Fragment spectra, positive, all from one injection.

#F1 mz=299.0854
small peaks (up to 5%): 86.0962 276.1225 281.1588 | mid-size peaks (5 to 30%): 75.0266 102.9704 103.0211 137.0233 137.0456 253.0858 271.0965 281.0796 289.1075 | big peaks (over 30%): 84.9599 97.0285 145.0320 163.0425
Not annotated. RT 1.5 min.

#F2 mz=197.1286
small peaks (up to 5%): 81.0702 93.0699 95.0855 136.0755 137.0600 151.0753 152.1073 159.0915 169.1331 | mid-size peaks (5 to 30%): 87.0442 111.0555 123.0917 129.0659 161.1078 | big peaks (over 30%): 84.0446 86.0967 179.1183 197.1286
Composition C10H17N2O2+; not identified further. (p = 0.99). RT 1.2 min.
Annotated peaks: 197.1286 = C10H17N2O2+ precursor; 179.1183 = C10H15N2O+ (H2O lost); 169.1331 = C9H17N2O+ (CO lost); 161.1078 = C10H13N2+ (2 H2O lost); 152.1073 = C9H14NO+ (CH3NO lost); 151.0753 = C9H11O2+ (CH6N2 lost); 137.0600 = C8H9O2+ (C2H8N2 lost); 136.0755 = C8H10NO+ (C2H7NO lost); 129.0659 = C5H9N2O2+ (C5H8 lost); 123.0917 = C7H11N2+ (C3H6O2 lost); 111.0555 = C5H7N2O+ (C5H10O lost); 95.0855 = C7H11+ (C3H6N2O2 lost); 93.0699 = C7H9+ (C3H8N2O2 lost); 87.0442 = C4H7O2+ (C6H10N2 lost); 86.0967 = C5H12N+ (C5H5NO2 lost); 84.0446 = C4H6NO+ (C6H11NO lost); 81.0702 = C6H9+ (C4H8N2O2 lost)

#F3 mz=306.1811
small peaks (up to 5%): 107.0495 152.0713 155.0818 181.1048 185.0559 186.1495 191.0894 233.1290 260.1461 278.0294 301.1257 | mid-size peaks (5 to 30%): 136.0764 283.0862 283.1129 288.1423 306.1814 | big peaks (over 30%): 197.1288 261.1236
Composition C16H24N3O3+; not identified further. This ion alone may not settle the call. (p = 0.95). RT 1.5 min.
Annotated peaks: 306.1814 = C16H24N3O3+ precursor; 261.1236 = C14H17N2O3+ (C2H7N lost); 197.1288 = C10H17N2O2+ (C6H7NO lost); 136.0764 = C8H10NO+ (C8H14N2O2 lost)

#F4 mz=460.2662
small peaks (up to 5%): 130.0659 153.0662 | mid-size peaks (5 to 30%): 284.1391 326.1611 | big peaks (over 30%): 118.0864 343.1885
Unknown. RT 1.2 min.

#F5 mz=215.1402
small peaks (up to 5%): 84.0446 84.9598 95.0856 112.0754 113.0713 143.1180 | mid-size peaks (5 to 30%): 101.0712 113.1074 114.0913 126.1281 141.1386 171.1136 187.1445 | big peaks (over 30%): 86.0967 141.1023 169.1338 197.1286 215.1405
Ion C10H19N2O3+, likely [M+H]+ of C10H18N2O3; structure open. (p = 0.95). RT 1.3 min.
Candidates for C10H18N2O3 [M+H]+, with the chance of each: CC(C)CC1NC(=O)C(C(C)O)NC1=O (19%); 3-butan-2-yl-6-(1-hydroxyethyl)piperazine-2,5-dione, CCC(C)C1NC(=O)C(C(C)O)NC1=O (in silico) (10%); CC(C)CC1NC(C(C)C(=O)O)NC1=O (3%); not listed (68%)
Annotated peaks: 215.1405 = C10H19N2O3+ precursor; 197.1286 = C10H17N2O2+ (H2O lost); 187.1445 = C9H19N2O2+ (CO lost); 171.1136 = C8H15N2O2+ (C2H4O lost); 169.1338 = C9H17N2O+ (CH2O2 lost); 141.1386 = C8H17N2+ (C2H2O3 lost); 141.1023 = C7H13N2O+ (C3H6O2 lost); 126.1281 = C8H16N+ (C2H3NO3 lost); 114.0913 = C6H12NO+ (C4H7NO2 lost); 113.1074 = C6H13N2+ (C4H6O3 lost); 101.0712 = C4H9N2O+ (C6H10O2 lost); 86.0967 = C5H12N+ (C5H7NO3 lost)

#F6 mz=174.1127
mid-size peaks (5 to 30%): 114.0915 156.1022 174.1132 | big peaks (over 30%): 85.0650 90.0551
Composition C8H16NO3+; not identified further. (p = 1.00). RT 1.4 min.
Annotated peaks: 174.1132 = C8H16NO3+ precursor; 156.1022 = C8H14NO2+ (H2O lost); 114.0915 = C6H12NO+ (C2H4O2 lost); 90.0551 = C3H8NO2+ (C5H8O lost); 85.0650 = C5H9O+ (C3H7NO2 lost)

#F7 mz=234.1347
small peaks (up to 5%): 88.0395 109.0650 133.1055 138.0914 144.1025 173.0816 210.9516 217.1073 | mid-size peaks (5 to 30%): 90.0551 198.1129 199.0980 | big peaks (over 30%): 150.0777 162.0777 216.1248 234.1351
Ion C11H16N5O+, likely [M+H]+ of C11H15N5O; structure open. Likely class: Imidazopyrimidines. (p = 0.94). RT 1.3 min.
Candidates for C11H15N5O [M+H]+, with the chance of each: 2-methyl-4-[(9-methylpurin-6-yl)amino]but-2-en-1-ol, CC(=CCNc1ncnc2c1ncn2C)CO (30%); 2-methyl-4-[(7-methylpurin-6-yl)amino]but-2-en-1-ol, CC(=CCNc1ncnc2ncn(C)c12)CO (4%); CC(=CCNc1ncn(C)c2ncnc1-2)CO (in silico) (4%); CC(=CCN(C)c1ncnc2nc[nH]c12)CO (in silico) (3%); not listed (59%)
Annotated peaks: 234.1351 = C11H16N5O+ precursor; 216.1248 = C11H14N5+ (H2O lost); 199.0980 = C11H11N4+ (H2O + NH3 lost); 162.0777 = C7H8N5+ (C4H8O lost); 150.0777 = C6H8N5+ (C5H8O lost)

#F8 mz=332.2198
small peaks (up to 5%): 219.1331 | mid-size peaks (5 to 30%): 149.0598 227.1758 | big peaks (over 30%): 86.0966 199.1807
Ion C15H30N3O5+, likely [M+H]+ of C15H29N3O5; structure open. Likely class: Polypeptides. (p = 0.99). RT 1.4 min.
Annotated peaks: 227.1758 = C12H23N2O2+ (C3H7NO3 lost); 199.1807 = C11H23N2O+ (C4H7NO4 lost); 149.0598 = C9H9O2+ (C6H21N3O3 lost); 86.0966 = C5H12N+

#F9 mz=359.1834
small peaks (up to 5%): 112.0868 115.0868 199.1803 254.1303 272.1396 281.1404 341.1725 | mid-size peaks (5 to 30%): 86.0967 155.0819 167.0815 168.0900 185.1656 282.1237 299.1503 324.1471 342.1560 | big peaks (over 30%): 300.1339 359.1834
Ion C17H23N6O3+, likely [M+H]+ of C17H22N6O3; structure open. (p = 0.98). RT 1.2 min.
Candidates for C17H22N6O3 [M+H]+, with the chance of each: NC(N)=NCCCC1NC(=O)C2CC3(O)c4ccccc4NC3N2C1=O (49%); not listed (51%)
Annotated peaks: 359.1834 = C17H23N6O3+ precursor; 342.1560 = C17H20N5O3+ (NH3 lost); 341.1725 = C17H21N6O2+ (H2O lost); 324.1471 = C17H18N5O2+ (H2O + NH3 lost); 300.1339 = C16H18N3O3+ (CH5N3 lost); 299.1503 = C16H19N4O2+ (CH4N2O lost); 282.1237 = C16H16N3O2+ (CH7N3O lost); 281.1404 = C16H17N4O+ (CH6N2O2 lost); 272.1396 = C15H18N3O2+ (C2H5N3O lost); 254.1303 = C15H16N3O+ (C2H7N3O2 lost); 168.0900 = C8H12N2O2+•; 167.0815 = C8H11N2O2+ (C9H12N4O lost); 155.0819 = C7H11N2O2+; 115.0868 = C5H11N2O+; 112.0868 = C5H10N3+; 86.0967 = C5H12N+

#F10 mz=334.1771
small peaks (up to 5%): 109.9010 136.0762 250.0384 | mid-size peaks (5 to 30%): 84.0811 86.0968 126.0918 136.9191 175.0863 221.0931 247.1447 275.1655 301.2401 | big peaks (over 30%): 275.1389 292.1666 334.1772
Ion C17H24N3O4+, likely [M+H]+ of C17H23N3O4; structure open. Likely class: Carboxylic acids and derivatives. (p = 0.90). RT 1.3 min.
Annotated peaks: 334.1772 = C17H24N3O4+ precursor; 292.1666 = C15H22N3O3+ (C2H2O lost); 275.1389 = C15H19N2O3+ (C2H5NO lost); 247.1447 = C14H19N2O2+ (C3H5NO2 lost); 221.0931 = C11H13N2O3+ (C6H11NO lost); 175.0863 = C10H11N2O+ (C7H13NO3 lost); 136.0762 = C8H10NO+ (C9H14N2O3 lost); 126.0918 = C7H12NO+; 86.0968 = C5H12N+; 84.0811 = C5H10N+

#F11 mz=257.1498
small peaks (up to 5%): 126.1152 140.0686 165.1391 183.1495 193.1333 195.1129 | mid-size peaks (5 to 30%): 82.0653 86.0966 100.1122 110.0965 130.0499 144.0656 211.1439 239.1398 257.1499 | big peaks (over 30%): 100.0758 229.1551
Composition C12H21N2O4+; not identified further. (p = 0.98). RT 1.2 min.
Annotated peaks: 257.1499 = C12H21N2O4+ precursor; 239.1398 = C12H19N2O3+ (H2O lost); 229.1551 = C11H21N2O3+ (CO lost); 211.1439 = C11H19N2O2+ (CH2O2 lost); 193.1333 = C11H17N2O+ (CH2O2 + H2O lost); 144.0656 = C6H10NO3+ (C6H11NO lost); 130.0499 = C5H8NO3+ (C7H13NO lost); 110.0965 = C7H12N+ (C5H9NO4 lost); 100.1122 = C6H14N+ (C6H7NO4 lost); 100.0758 = C5H10NO+ (C7H11NO3 lost); 86.0966 = C5H12N+ (C7H9NO4 lost); 82.0653 = C5H8N+ (C7H13NO4 lost)

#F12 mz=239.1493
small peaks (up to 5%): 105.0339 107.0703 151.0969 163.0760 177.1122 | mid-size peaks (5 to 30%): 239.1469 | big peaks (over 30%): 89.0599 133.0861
Composition C10H23O6+; not identified further. May be an in-source fragment. (p = 1.00). RT 1.0 min.
Annotated peaks: 239.1469 = C10H23O6+ precursor; 133.0861 = C6H13O3+ (C4H10O3 lost); 89.0599 = C4H9O2+ (C6H14O4 lost)

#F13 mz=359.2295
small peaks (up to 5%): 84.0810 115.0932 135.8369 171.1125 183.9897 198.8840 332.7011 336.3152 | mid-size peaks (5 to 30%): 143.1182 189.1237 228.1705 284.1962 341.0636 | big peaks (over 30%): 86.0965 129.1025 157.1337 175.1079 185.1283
Ion C16H31N4O5+, likely [M+H]+ of C16H30N4O5; structure open. Likely class: Polypeptides. (p = 0.98). RT 1.5 min.
Annotated peaks: 284.1962 = C14H26N3O3+ (C2H5NO2 lost); 228.1705 = C11H22N3O2+ (C5H9NO3 lost); 189.1237 = C8H17N2O3+ (C8H14N2O2 lost); 185.1283 = C9H17N2O2+ (C7H14N2O3 lost); 175.1079 = C7H15N2O3+ (C9H16N2O2 lost); 171.1125 = C8H15N2O2+ (C8H16N2O3 lost); 157.1337 = C8H17N2O+; 143.1182 = C7H15N2O+; 129.1025 = C6H13N2O+; 86.0965 = C5H12N+; 84.0810 = C5H10N+

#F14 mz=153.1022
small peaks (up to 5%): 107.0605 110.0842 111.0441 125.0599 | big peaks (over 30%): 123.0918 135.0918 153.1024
Ion C8H13N2O+, likely [M+H]+ of C8H12N2O; structure open. (p = 0.96). RT 1.1 min.
Candidates for C8H12N2O [M+H]+, with the chance of each: 2-(3,6-dimethylpyrazin-2-yl)ethanol, Cc1cnc(C)c(CCO)n1 (30%); 2-(5,6-dimethylpyrazin-2-yl)ethanol, Cc1ncc(CCO)nc1C (7%); Cc1cnc(CCO)c(C)n1 (in silico) (6%); not listed (57%)
Annotated peaks: 153.1024 = C8H13N2O+ precursor; 135.0918 = C8H11N2+ (H2O lost); 123.0918 = C7H11N2+ (CH2O lost)

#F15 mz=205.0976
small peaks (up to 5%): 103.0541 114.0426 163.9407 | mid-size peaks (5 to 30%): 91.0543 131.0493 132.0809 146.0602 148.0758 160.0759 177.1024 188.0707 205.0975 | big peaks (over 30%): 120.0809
Composition C11H13N2O2+; not identified further. (p = 1.00). RT 1.5 min.
Annotated peaks: 205.0975 = C11H13N2O2+ precursor; 188.0707 = C11H10NO2+ (NH3 lost); 177.1024 = C10H13N2O+ (CO lost); 160.0759 = C10H10NO+ (CH3NO lost); 148.0758 = C9H10NO+ (C2H3NO lost); 146.0602 = C9H8NO+ (C2H5NO lost); 132.0809 = C9H10N+ (C2H3NO2 lost); 131.0493 = C9H7O+ (C2H6N2O lost); 120.0809 = C8H10N+ (C3H3NO2 lost); 91.0543 = C7H7+ (C4H6N2O2 lost)

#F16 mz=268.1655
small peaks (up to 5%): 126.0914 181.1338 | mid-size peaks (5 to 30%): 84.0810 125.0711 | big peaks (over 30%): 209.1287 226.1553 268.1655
Composition C13H22N3O3+; not identified further. Likely class: Carboxylic acids and derivatives. (p = 1.00). RT 1.3 min.
Annotated peaks: 268.1655 = C13H22N3O3+ precursor; 226.1553 = C11H20N3O2+ (C2H2O lost); 209.1287 = C11H17N2O2+ (C2H5NO lost); 126.0914 = C7H12NO+ (C6H10N2O2 lost); 125.0711 = C6H9N2O+ (C7H13NO2 lost); 84.0810 = C5H10N+ (C8H12N2O3 lost)

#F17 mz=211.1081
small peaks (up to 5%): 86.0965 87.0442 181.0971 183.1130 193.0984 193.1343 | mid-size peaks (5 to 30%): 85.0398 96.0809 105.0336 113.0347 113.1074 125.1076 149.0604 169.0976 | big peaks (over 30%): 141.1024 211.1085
Composition C10H15N2O3+; not identified further. May be an in-source fragment. (p = 0.94). RT 1.4 min.
Annotated peaks: 211.1085 = C10H15N2O3+ precursor; 181.0971 = C9H13N2O2+ (CH2O lost); 169.0976 = C8H13N2O2+ (C2H2O lost); 149.0604 = C9H9O2+ (CH6N2O lost); 141.1024 = C7H13N2O+ (C3H2O2 lost); 125.1076 = C7H13N2+ (C3H2O3 lost); 113.1074 = C6H13N2+ (C4H2O3 lost); 113.0347 = C4H5N2O2+ (C6H10O lost); 105.0336 = C7H5O+ (C3H10N2O2 lost); 96.0809 = C6H10N+ (C4H5NO3 lost); 86.0965 = C5H12N+ (C5H3NO3 lost); 85.0398 = C3H5N2O+ (C7H10O2 lost)

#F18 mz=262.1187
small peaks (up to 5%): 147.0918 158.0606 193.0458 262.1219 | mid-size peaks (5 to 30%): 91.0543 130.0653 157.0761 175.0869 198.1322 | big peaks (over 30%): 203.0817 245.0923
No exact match. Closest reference: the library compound, O=C(O)CNCc1c[nH]c2ccccc12 ([M+H]+ 205.0972), shifted by +57.0215 (+C2H3NO). Formula C13H15N3O3, [M+H]+. The link is tentative. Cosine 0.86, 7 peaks. RT 1.4 min.
Annotated peaks: 262.1219 = C13H16N3O3+ precursor; 245.0923 = C13H13N2O3+ (NH3 lost); 203.0817 = C11H11N2O2+ (C2H5NO lost); 175.0869 = C10H11N2O+ (C3H5NO2 lost); 130.0653 = C9H8N+ (C4H8N2O3 lost)

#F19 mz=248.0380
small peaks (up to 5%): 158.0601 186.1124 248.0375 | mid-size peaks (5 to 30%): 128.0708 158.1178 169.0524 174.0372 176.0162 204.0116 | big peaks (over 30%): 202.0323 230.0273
Composition C12H10NO3S+; not identified further. (p = 0.95). RT 1.5 min.
Annotated peaks: 248.0375 = C12H10NO3S+ precursor; 230.0273 = C12H8NO2S+ (H2O lost); 204.0116 = C10H6NO2S+ (C2H4O lost); 202.0323 = C11H8NOS+ (CH2O2 lost); 176.0162 = C9H6NOS+ (C3H4O2 lost); 174.0372 = C10H8NS+ (C2H2O3 lost); 169.0524 = C11H7NO+•

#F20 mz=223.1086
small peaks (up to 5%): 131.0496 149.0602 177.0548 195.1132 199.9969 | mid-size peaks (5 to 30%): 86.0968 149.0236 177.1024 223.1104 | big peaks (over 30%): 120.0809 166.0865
C11H14N2O3, seen as [M+H]+. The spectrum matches Glycyl-L-phenylalanine, NCC(=O)NC(Cc1ccccc1)C(=O)O (MSI level 2). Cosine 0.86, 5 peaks. RT 1.0 min.
Annotated peaks: 223.1104 = C11H15N2O3+ precursor; 177.1024 = C10H13N2O+ (CH2O2 lost); 166.0865 = C9H12NO2+ (C2H3NO lost); 149.0602 = C9H9O2+ (C2H6N2O lost); 131.0496 = C9H7O+ (C2H8N2O2 lost); 120.0809 = C8H10N+ phenylalanine immonium

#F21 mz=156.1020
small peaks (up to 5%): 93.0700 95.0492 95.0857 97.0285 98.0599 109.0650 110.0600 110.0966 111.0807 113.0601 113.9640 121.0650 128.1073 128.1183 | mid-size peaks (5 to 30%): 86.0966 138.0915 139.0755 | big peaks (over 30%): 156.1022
Ion C8H14NO2+, likely [M+H]+ of C8H13NO2; structure open. (p = 0.94). RT 1.1 min.
Annotated peaks: 156.1022 = C8H14NO2+ precursor; 139.0755 = C8H11O2+ (NH3 lost); 138.0915 = C8H12NO+ (H2O lost); 128.1073 = C7H14NO+ (CO lost); 121.0650 = C8H9O+ (H2O + NH3 lost); 113.0601 = C6H9O2+ (C2H5N lost); 111.0807 = C7H11O+ (CH3NO lost); 110.0966 = C7H12N+ (CH2O2 lost); 110.0600 = C6H8NO+ (C2H6O lost); 109.0650 = C7H9O+ (CH5NO lost); 98.0599 = C5H8NO+ (C3H6O lost); 97.0285 = C5H5O2+ (C3H9N lost); 95.0857 = C7H11+ (CH3NO2 lost); 95.0492 = C6H7O+ (C2H7NO lost); 93.0700 = C7H9+ (CH5NO2 lost); 86.0966 = C5H12N+ (C3H2O2 lost)

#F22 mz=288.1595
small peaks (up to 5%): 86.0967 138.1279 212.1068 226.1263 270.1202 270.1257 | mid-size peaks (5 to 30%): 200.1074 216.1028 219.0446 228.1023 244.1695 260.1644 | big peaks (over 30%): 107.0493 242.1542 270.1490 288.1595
Ion C17H22NO3+, likely [M+H]+ of C17H21NO3; structure open. (p = 0.85). RT 1.4 min.
Candidates for C17H21NO3 [M+H]+, with the chance of each: Ritodrine, CC(NCCc1ccc(O)cc1)C(O)c1ccc(O)cc1 (12%); not listed (88%)
Annotated peaks: 288.1595 = C17H22NO3+ precursor; 270.1490 = C17H20NO2+ (H2O lost); 260.1644 = C16H22NO2+ (CO lost); 244.1695 = C16H22NO+ (CO2 lost); 242.1542 = C16H20NO+ (CH2O2 lost); 228.1023 = C14H14NO2+ (C3H8O lost); 216.1028 = C13H14NO2+ (C4H8O lost); 200.1074 = C13H14NO+ (C4H8O2 lost); 138.1279 = C9H16N+ (C8H6O3 lost); 107.0493 = C7H7O+ (C10H15NO2 lost); 86.0967 = C5H12N+

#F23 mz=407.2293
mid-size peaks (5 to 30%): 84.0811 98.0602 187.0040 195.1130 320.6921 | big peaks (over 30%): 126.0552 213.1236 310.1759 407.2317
Ion C20H31N4O5+, likely [M+H]+ of C20H30N4O5; structure open. (p = 0.96). RT 1.4 min.
Candidates for C20H30N4O5 [M+H]+, with the chance of each: O=C(O)C1CCCN1C(=O)C1CCCN1C(=O)C1CCCN1C(=O)C1CCCN1 (in silico) (22%); O=C(OC(=O)C1CCCN1C(=O)C1CCCN1)C1CCCN1C(=O)C1CCCN1 (4%); not listed (74%)
Annotated peaks: 407.2317 = C20H31N4O5+ precursor; 310.1759 = C15H24N3O4+ (C5H7NO lost); 213.1236 = C10H17N2O3+ (C10H14N2O2 lost); 195.1130 = C10H15N2O2+; 126.0552 = C6H8NO2+; 98.0602 = C5H8NO+; 84.0811 = C5H10N+

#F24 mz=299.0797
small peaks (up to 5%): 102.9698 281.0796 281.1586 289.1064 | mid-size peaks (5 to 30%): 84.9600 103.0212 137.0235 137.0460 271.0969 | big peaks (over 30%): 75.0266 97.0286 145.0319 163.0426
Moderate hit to 5'-Methylthioinosine, CSCC1OC(n2cnc3c(=O)nc[nH]c32)C(O)C1O; C11H14N4O4S as [M+H]+. The formula is firmer than the structure. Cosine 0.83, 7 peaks. RT 1.5 min.
Annotated peaks: 163.0426 = C6H11O3S+ (C5H4N4O lost); 145.0319 = C6H9O2S+ (C5H6N4O2 lost); 137.0460 = C5H5N4O+ (C6H10O3S lost); 103.0212 = C4H7OS+ (C7H8N4O3 lost); 97.0286 = C5H5O2+; 75.0266 = C3H7S+

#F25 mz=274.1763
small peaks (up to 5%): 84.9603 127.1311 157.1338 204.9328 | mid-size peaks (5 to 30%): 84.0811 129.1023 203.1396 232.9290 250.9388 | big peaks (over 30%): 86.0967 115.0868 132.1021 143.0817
Ion C12H24N3O4+, likely [M+H]+ of C12H23N3O4; structure open. (p = 0.98). RT 1.0 min.
Candidates for C12H23N3O4 [M+H]+, with the chance of each: Ala-Ala-Leu, CC(C)CC(NC(=O)C(C)NC(=O)C(C)N)C(=O)O (19%); Ala-Ala-Ile, CCC(C)C(NC(=O)C(C)NC(=O)C(C)N)C(=O)O (14%); not listed (67%)
Annotated peaks: 203.1396 = C9H19N2O3+ (C3H5NO lost); 157.1338 = C8H17N2O+ (C4H7NO3 lost); 143.0817 = C6H11N2O2+ (C6H13NO2 lost); 132.1021 = C6H14NO2+ (C6H10N2O2 lost); 129.1023 = C6H13N2O+ (C6H11NO3 lost); 115.0868 = C5H11N2O+ (C7H13NO3 lost); 86.0967 = C5H12N+ (C7H12N2O4 lost); 84.0811 = C5H10N+ (C7H14N2O4 lost)

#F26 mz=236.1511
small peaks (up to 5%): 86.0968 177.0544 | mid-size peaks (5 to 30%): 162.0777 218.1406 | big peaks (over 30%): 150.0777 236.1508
Ion C11H18N5O+, likely [M+H]+ of C11H17N5O; structure open. (p = 0.98). RT 1.4 min.
Candidates for C11H17N5O [M+H]+, with the chance of each: 5-[(9-methylpurin-6-yl)amino]pentan-1-ol, Cn1cnc2c(NCCCCCO)ncnc21 (8%); CC(CO)CCN(C)c1nc[nH]c2ncnc1-2 (in silico) (3%); not listed (89%)
Annotated peaks: 236.1508 = C11H18N5O+ precursor; 218.1406 = C11H16N5+ (H2O lost); 162.0777 = C7H8N5+ (C4H10O lost); 150.0777 = C6H8N5+ (C5H10O lost)

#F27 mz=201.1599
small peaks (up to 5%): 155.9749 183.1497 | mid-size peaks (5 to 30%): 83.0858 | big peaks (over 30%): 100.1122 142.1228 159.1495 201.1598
[M+H]+ of N,n'-diacetyl-1,6-diaminohexane (C10H20N2O2); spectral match. CC(=O)NCCCCCCNC(C)=O. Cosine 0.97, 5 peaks. RT 1.5 min.
Annotated peaks: 201.1598 = C10H21N2O2+ precursor; 183.1497 = C10H19N2O+ (H2O lost); 159.1495 = C8H19N2O+ (C2H2O lost); 142.1228 = C8H16NO+ (C2H5NO lost); 100.1122 = C6H14N+ (C4H7NO2 lost); 83.0858 = C6H11+ (C4H10N2O2 lost)

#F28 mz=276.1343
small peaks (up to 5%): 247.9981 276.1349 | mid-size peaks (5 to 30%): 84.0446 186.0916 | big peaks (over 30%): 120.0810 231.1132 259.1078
Composition C14H18N3O3+; not identified further. (p = 1.00). RT 1.4 min.
Annotated peaks: 276.1349 = C14H18N3O3+ precursor; 259.1078 = C14H15N2O3+ (NH3 lost); 231.1132 = C13H15N2O2+ (CH3NO lost); 186.0916 = C12H12NO+ (C2H6N2O2 lost); 120.0810 = C8H10N+ (C6H8N2O3 lost); 84.0446 = C4H6NO+ (C10H12N2O2 lost)

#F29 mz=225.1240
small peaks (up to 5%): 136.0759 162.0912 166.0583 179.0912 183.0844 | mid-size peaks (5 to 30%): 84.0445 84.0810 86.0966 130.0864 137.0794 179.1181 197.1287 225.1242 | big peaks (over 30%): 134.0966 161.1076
Composition C11H17N2O3+; not identified further. Likely class: Carboxylic acids and derivatives. (p = 0.92). RT 1.4 min.
Annotated peaks: 225.1242 = C11H17N2O3+ precursor; 197.1287 = C10H17N2O2+ (CO lost); 179.1181 = C10H15N2O+ (CH2O2 lost); 161.1076 = C10H13N2+ (CH2O2 + H2O lost); 136.0759 = C8H10NO+ (C3H7NO2 lost); 134.0966 = C9H12N+ (C2H5NO3 lost); 130.0864 = C6H12NO2+ (C5H5NO lost); 86.0966 = C5H12N+ (C6H5NO3 lost); 84.0810 = C5H10N+ (C6H7NO3 lost); 84.0445 = C4H6NO+ (C7H11NO2 lost)

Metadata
Species: Amycolatopsis
MS platform: Q-Exactive
Preparation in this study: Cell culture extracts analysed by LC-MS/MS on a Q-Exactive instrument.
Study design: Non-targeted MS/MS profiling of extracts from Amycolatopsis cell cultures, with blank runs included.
Method: Q-Exactive LC-MS/MS
Material: cell culture extract
Dataset: Amycolatopsis Extracts
